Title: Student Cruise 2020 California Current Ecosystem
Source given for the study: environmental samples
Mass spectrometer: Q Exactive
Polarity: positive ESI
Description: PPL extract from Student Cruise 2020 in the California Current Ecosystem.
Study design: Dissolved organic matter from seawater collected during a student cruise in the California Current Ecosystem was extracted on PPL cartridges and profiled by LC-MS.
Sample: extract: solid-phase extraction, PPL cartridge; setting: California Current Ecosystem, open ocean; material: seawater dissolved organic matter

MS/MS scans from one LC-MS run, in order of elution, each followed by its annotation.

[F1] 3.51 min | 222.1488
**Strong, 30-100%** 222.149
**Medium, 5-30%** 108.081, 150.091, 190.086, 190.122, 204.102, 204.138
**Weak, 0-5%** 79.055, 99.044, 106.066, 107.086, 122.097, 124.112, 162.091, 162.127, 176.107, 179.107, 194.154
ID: Ion formula C13H20NO2+; adduct and structure open.
Fragment ions: 79.055 C6H7+; 99.044 C5H7O2+; 106.066 C7H8N+; 107.086 C8H11+; 108.081 C7H10N+; 122.097 C8H12N+; 124.112 C8H14N+ loss of C5H6O2; 150.091 C9H12NO+ loss of C4H8O; 162.091 C10H12NO+ loss of C3H8O; 162.127 C11H16N+ loss of C2H4O2; 176.107 C11H14NO+ loss of C2H6O; 179.107 C11H15O2+ loss of C2H5N; 190.122 C12H16NO+ loss of CH4O; 194.154 C12H20NO+ loss of CO; 204.138 C13H18NO+ loss of H2O; 222.149 precursor

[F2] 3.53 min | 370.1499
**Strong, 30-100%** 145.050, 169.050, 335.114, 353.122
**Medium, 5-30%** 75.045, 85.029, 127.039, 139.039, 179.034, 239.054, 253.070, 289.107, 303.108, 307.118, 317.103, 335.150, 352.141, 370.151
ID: Ion formula C17H24NO8+; adduct and structure open.
Fragment ions: 75.045 C3H7O2+; 85.029 C4H5O2+; 127.039 C6H7O3+; 139.039 C7H7O3+; 145.050 C6H9O4+; 169.050 C8H9O4+; 179.034 C9H7O4+; 289.107 C16H17O5+ loss of CH7NO3; 303.108 C13H19O8+ loss of C4H5N; 307.118 C16H19O6+ loss of CH5NO2; 317.103 C17H17O6+ loss of 2 H2O + NH3; 335.114 C17H19O7+ loss of H2O + NH3; 370.151 precursor

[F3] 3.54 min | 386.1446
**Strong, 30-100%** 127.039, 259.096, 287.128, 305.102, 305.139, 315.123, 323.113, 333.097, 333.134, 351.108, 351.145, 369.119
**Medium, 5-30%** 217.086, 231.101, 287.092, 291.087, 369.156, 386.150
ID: Likely formula C17H20O9 ([M+NH4]+, ion C17H24NO9+).
Fragment ions: 127.039 C6H7O3+; 217.086 C13H13O3+; 231.101 C14H15O3+; 259.096 C15H15O4+; 287.092 C16H15O5+ loss of CH9NO4; 291.087 C15H15O6+ loss of C2H9NO3; 305.102 C16H17O6+ loss of CH7NO3; 323.113 C16H19O7+ loss of CH5NO2; 333.097 C17H17O7+ loss of 2 H2O + NH3; 351.108 C17H19O8+ loss of H2O + NH3; 369.119 C17H21O9+ loss of NH3
